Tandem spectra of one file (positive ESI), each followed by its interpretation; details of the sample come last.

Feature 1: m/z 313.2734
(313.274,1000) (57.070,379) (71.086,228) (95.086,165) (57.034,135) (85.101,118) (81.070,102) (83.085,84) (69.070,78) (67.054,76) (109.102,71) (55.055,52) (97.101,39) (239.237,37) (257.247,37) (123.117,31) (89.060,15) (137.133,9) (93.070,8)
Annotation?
Composition C19H37O3+; not identified further. RT 264 s.
Peak assignments: 313.274 = C19H37O3+ precursor; 257.247 = C16H33O2+ loss of C3H4O; 239.237 = C16H31O+ loss of C3H6O2; 123.117 = C9H15+ loss of C10H22O3; 109.102 = C8H13+; 97.101 = C7H13+; 95.086 = C7H11+; 85.101 = C6H13+; 83.085 = C6H11+; 81.070 = C6H9+; 71.086 = C5H11+; 69.070 = C5H9+; 67.054 = C5H7+; 57.070 = C4H9+; 57.034 = C3H5O+; 55.055 = C4H7+

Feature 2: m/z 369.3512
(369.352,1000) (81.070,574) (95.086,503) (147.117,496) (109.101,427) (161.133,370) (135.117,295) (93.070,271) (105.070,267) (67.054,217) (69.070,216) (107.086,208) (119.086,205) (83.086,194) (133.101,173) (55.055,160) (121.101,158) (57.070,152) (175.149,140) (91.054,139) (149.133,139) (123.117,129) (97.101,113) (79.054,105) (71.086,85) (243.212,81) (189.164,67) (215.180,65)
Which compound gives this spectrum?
Composition C27H45+; not identified further. RT 265 s.
Peak assignments: 369.352 = C27H45+ precursor; 215.180 = C16H23+ loss of C11H22; 189.164 = C14H21+ loss of C13H24; 175.149 = C13H19+ loss of C14H26; 161.133 = C12H17+; 149.133 = C11H17+; 147.117 = C11H15+; 135.117 = C10H15+; 133.101 = C10H13+; 123.117 = C9H15+; 121.101 = C9H13+; 119.086 = C9H11+; 109.101 = C8H13+; 107.086 = C8H11+; 105.070 = C8H9+; 97.101 = C7H13+; 95.086 = C7H11+; 93.070 = C7H9+; 91.054 = C7H7+; 83.086 = C6H11+; 81.070 = C6H9+; 79.054 = C6H7+; 71.086 = C5H11+; 69.070 = C5H9+; 67.054 = C5H7+; 57.070 = C4H9+; 55.055 = C4H7+

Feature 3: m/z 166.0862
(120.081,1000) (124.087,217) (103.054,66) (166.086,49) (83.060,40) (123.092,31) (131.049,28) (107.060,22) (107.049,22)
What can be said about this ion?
C9H11NO2, [M+H]+: Phenylalanine or an isomer (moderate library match). NC(Cc1ccccc1)C(=O)O. RT 265 s.
Peak assignments: 166.086 = C9H12NO2+ precursor; 131.049 = C9H7O+ loss of H2O + NH3; 120.081 = C8H10N+ loss of CH2O2; 107.049 = C7H7O+ loss of C2H5NO; 103.054 = C8H7+ loss of CH5NO2

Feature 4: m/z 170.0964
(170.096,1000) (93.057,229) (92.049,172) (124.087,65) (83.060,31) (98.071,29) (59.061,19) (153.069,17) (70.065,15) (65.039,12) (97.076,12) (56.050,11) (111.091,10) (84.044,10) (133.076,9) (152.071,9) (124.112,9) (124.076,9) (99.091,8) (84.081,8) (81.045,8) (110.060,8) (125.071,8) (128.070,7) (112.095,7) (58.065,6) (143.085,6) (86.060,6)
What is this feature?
Composition C12H12N+; not identified further. RT 265 s.
Peak assignments: 170.096 = C12H12N+ precursor; 153.069 = C12H9+ loss of NH3; 93.057 = C6H7N+•; 92.049 = C6H6N+ loss of C6H6; 70.065 = C4H8N+ loss of C8H4; 65.039 = C5H5+ loss of C7H7N; 56.050 = C3H6N+ loss of C9H6

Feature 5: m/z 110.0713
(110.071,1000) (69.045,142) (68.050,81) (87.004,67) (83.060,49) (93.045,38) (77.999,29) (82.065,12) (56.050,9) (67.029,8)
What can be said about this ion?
Composition C5H8N3+; not identified further. RT 266 s.
Peak assignments: 110.071 = C5H8N3+ precursor; 93.045 = C5H5N2+ loss of NH3; 83.060 = C4H7N2+ loss of HCN; 69.045 = C3H5N2+ loss of C2H3N; 68.050 = C4H6N+ loss of CH2N2; 67.029 = C3H3N2+ loss of C2H5N; 56.050 = C3H6N+ loss of C2H2N2

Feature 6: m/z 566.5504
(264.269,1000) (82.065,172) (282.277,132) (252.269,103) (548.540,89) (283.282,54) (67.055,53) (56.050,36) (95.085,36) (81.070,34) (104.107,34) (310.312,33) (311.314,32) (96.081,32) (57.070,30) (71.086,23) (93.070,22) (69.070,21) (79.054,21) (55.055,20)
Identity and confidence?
[M+H]+ of Cer 18:1;O2/18:0, C36H71NO3 (rule-based lipid annotation). RT 266 s.
Peak assignments: 548.540 = C36H70NO2+ loss of H2O; 264.269 = C18H34N+; 252.269 = C17H34N+; 82.065 = C5H8N+; 67.055 = C5H7+

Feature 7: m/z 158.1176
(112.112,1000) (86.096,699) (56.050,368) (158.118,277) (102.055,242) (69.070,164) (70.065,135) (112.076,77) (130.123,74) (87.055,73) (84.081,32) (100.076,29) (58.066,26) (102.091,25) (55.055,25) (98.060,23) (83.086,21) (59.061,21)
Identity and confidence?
Ion C8H16NO2+, likely [M+H]+ of C8H15NO2; structure open. Class: Carboxylic acids and derivatives. RT 267 s.
Ranked candidates for C8H15NO2 [M+H]+: 2-(ethenylamino)-4-methylpentanoic acid, C=CNC(CC(C)C)C(=O)O, p=13%; 2-methyl-4-(2-methylpropyl)-1,3-oxazolidin-5-one, CC(C)CC1NC(C)OC1=O, p=4%; other, p=83%
Peak assignments: 158.118 = C8H16NO2+ precursor; 130.123 = C7H16NO+ loss of CO; 112.112 = C7H14N+ loss of CH2O2; 112.076 = C6H10NO+ loss of C2H6O; 102.055 = C4H8NO2+ loss of C4H8; 86.096 = C5H12N+ loss of C3H4O2; 70.065 = C4H8N+ loss of C4H8O2; 69.070 = C5H9+ loss of C3H7NO2; 56.050 = C3H6N+ loss of C5H10O2

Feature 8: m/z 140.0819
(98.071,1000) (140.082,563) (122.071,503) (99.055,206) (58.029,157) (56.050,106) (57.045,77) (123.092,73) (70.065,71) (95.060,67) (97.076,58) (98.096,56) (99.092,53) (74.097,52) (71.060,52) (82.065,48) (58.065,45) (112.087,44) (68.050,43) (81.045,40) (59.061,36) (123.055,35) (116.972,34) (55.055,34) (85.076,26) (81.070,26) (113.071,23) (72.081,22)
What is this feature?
Ion C6H10N3O+, likely [M+H]+ of C6H9N3O; structure open. RT 267 s.
Peak assignments: 140.082 = C6H10N3O+ precursor; 122.071 = C6H8N3+ loss of H2O; 112.087 = C5H10N3+ loss of CO; 99.055 = C4H7N2O+ loss of C2H3N; 98.071 = C4H8N3+ loss of C2H2O; 97.076 = C5H9N2+ loss of HNCO; 95.060 = C5H7N2+ loss of CH3NO; 82.065 = C5H8N+ loss of CH2N2O; 81.045 = C4H5N2+ loss of C2H5NO; 71.060 = C3H7N2+ loss of C3H3NO; 70.065 = C4H8N+ loss of C2H2N2O; 68.050 = C4H6N+ loss of C2H4N2O; 58.065 = C3H8N+ loss of C3H2N2O; 58.029 = C2H4NO+ loss of C4H6N2; 57.045 = C2H5N2+ loss of C4H5NO; 56.050 = C3H6N+ loss of C3H4N2O

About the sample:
Sample origin: Mus musculus
MS platform: Q Exactive
Study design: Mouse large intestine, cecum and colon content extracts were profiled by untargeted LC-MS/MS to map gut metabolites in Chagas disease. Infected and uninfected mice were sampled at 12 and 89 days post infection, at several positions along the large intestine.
Sample metadata: material: large intestine tissue; time: 12 days post infection; setting: 7.5 cm from anus; method: reverse phase C8, positive ESI, Q Exactive Plus, ddMS2; health: healthy; treatment: uninfected control
Study: Mice GIMap Large-Intestine Positive
